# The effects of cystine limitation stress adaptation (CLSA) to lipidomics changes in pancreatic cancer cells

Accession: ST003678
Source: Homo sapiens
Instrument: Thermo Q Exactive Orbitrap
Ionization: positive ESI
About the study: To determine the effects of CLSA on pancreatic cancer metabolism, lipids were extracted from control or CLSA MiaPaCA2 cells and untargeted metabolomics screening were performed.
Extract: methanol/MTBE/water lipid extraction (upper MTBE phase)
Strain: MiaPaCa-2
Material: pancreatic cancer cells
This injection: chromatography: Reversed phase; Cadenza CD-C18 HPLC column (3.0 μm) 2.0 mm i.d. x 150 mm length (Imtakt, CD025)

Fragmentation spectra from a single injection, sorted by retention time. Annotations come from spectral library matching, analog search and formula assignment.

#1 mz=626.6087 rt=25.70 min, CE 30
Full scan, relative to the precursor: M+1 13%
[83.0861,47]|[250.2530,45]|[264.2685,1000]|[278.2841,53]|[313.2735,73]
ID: The ion is best explained as C39H80NO4+.
Peaks: m/z 83.0861 C6H11+; m/z 250.2530 C17H32N+; m/z 264.2685 C18H34N+; m/z 278.2841 C19H36N+; m/z 313.2735 C19H37O3+

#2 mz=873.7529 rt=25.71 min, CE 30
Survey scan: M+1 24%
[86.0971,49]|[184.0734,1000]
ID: Unassigned.

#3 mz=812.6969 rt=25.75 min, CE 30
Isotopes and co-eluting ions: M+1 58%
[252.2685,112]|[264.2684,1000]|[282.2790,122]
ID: Level 3: HexCer 18:1;O2/24:0 | C48H93NO8 | [M+H]+.
Peaks: m/z 252.2685 C17H34N+; m/z 264.2684 C18H34N+; m/z 282.2790 C18H36NO+

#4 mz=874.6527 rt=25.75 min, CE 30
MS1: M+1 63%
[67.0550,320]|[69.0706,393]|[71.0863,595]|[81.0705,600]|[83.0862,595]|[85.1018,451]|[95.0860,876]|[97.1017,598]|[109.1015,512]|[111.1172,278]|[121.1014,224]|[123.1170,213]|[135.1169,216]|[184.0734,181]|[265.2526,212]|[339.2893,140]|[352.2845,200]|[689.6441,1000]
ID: [M+H]+ of PS 42:1, C48H92NO10P (rule-based lipid annotation).
Peaks: m/z 67.0550 C5H7+; m/z 69.0706 C5H9+; m/z 71.0863 C5H11+; m/z 81.0705 C6H9+; m/z 83.0862 C6H11+; m/z 85.1018 C6H13+; m/z 95.0860 C7H11+; m/z 97.1017 C7H13+; m/z 109.1015 C8H13+; m/z 111.1172 C8H15+; m/z 121.1014 C9H13+; m/z 123.1170 C9H15+; m/z 135.1169 C10H15+; m/z 265.2526 C18H33O+; m/z 339.2893 C21H39O3+; m/z 352.2845 C21H38NO3+; m/z 689.6441 C45H85O4+

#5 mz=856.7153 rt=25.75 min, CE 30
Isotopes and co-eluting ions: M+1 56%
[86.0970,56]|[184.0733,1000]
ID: Level 3: PC O-42:2 | C50H98NO7P | [M+H]+.
Peaks: m/z 86.0970 C5H12N+; m/z 184.0733 C5H15NO4P+

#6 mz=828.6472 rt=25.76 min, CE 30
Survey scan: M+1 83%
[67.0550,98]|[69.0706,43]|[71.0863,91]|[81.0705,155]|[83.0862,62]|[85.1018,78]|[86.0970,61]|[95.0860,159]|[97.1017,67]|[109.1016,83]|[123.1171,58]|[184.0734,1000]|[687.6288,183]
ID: Ion formula C47H91NO8P+; adduct and structure open. Likely class: Glycerophospholipids. Confidence 0.99.
Peaks: m/z 67.0550 C5H7+; m/z 69.0706 C5H9+; m/z 71.0863 C5H11+; m/z 81.0705 C6H9+; m/z 83.0862 C6H11+; m/z 85.1018 C6H13+; m/z 86.0970 C5H12N+; m/z 95.0860 C7H11+; m/z 97.1017 C7H13+; m/z 109.1016 C8H13+; m/z 123.1171 C9H15+; m/z 184.0734 C5H15NO4P+; m/z 687.6288 C45H83O4+

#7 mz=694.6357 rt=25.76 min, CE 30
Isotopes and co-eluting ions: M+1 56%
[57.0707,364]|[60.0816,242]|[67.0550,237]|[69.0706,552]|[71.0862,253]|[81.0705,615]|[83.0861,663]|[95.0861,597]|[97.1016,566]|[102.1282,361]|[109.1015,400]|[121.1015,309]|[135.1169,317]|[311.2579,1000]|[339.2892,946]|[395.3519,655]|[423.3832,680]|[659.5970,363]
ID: Ion formula C43H84NO5+; adduct and structure open. Likely class: Glycerolipids. Confidence 1.00.
Peaks: m/z 57.0707 C4H9+; m/z 67.0550 C5H7+; m/z 69.0706 C5H9+; m/z 71.0862 C5H11+; m/z 81.0705 C6H9+; m/z 83.0861 C6H11+; m/z 95.0861 C7H11+; m/z 97.1016 C7H13+; m/z 109.1015 C8H13+; m/z 121.1015 C9H13+; m/z 135.1169 C10H15+; m/z 311.2579 C19H35O3+; m/z 339.2892 C21H39O3+; m/z 395.3519 C25H47O3+; m/z 423.3832 C27H51O3+; m/z 659.5970 C43H79O4+

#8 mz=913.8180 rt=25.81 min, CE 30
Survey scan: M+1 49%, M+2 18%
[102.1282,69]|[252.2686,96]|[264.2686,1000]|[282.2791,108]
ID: Lipid HexCer 48:1;O2 (C54H105NO8, [M+NH4]+); chains and positions are not fixed. Confidence 0.98.
Peaks: m/z 102.1282 C6H16N+; m/z 252.2686 C17H34N+; m/z 264.2686 C18H34N+; m/z 282.2791 C18H36NO+

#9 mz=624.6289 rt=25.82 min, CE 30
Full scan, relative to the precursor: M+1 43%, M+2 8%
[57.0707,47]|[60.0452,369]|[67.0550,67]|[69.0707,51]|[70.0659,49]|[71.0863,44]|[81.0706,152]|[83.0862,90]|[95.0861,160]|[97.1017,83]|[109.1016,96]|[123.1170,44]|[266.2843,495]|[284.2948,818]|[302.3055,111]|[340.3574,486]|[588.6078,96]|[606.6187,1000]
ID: Tentative: Cer 40:0;O2 (C40H81NO3, [M+H]+).
Peaks: m/z 95.0861 C7H11+; m/z 97.1017 C7H13+; m/z 109.1016 C8H13+; m/z 123.1170 C9H15+; m/z 266.2843 C18H36N+; m/z 284.2948 C18H38NO+; m/z 302.3055 C18H40NO2+; m/z 340.3574 C22H46NO+; m/z 588.6078 C40H78NO+; m/z 606.6187 C40H80NO2+

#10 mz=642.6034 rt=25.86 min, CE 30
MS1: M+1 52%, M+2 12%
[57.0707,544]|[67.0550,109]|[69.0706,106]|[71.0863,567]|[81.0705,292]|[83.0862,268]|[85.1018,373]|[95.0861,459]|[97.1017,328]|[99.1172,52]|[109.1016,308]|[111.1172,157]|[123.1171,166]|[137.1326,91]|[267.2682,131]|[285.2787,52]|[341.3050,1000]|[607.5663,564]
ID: Level 3: DG 18:0_18:0 | C39H76O5 | [M+NH4]+.
Peaks: m/z 57.0707 C4H9+; m/z 67.0550 C5H7+; m/z 69.0706 C5H9+; m/z 71.0863 C5H11+; m/z 81.0705 C6H9+; m/z 83.0862 C6H11+; m/z 85.1018 C6H13+; m/z 95.0861 C7H11+; m/z 97.1017 C7H13+; m/z 99.1172 C7H15+; m/z 109.1016 C8H13+; m/z 111.1172 C8H15+; m/z 123.1171 C9H15+; m/z 137.1326 C10H17+; m/z 267.2682 C18H35O+; m/z 285.2787 C18H37O2+; m/z 341.3050 C21H41O3+; m/z 607.5663 C39H75O4+

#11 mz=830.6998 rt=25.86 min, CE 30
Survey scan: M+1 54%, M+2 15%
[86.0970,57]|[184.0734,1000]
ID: Lipid: PC O-40:1 (C48H96NO7P, [M+H]+).
Peaks: m/z 86.0970 C5H12N+; m/z 184.0734 C5H15NO4P+

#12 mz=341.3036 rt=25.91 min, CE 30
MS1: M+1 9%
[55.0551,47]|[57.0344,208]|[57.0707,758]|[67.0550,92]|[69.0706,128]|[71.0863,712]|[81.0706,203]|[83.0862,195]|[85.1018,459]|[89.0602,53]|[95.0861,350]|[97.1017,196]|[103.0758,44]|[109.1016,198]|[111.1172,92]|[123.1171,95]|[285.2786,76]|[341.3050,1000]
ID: Ion formula C21H41O3+; adduct and structure open. Likely class: Glycerolipids. May be an in-source fragment. Confidence 1.00.
Peaks: m/z 55.0551 C4H7+; m/z 57.0344 C3H5O+; m/z 57.0707 C4H9+; m/z 67.0550 C5H7+; m/z 69.0706 C5H9+; m/z 71.0863 C5H11+; m/z 81.0706 C6H9+; m/z 83.0862 C6H11+; m/z 85.1018 C6H13+; m/z 95.0861 C7H11+; m/z 97.1017 C7H13+; m/z 103.0758 C5H11O2+; m/z 109.1016 C8H13+; m/z 111.1172 C8H15+; m/z 123.1171 C9H15+; m/z 285.2786 C18H37O2+; m/z 341.3050 C21H41O3+ precursor
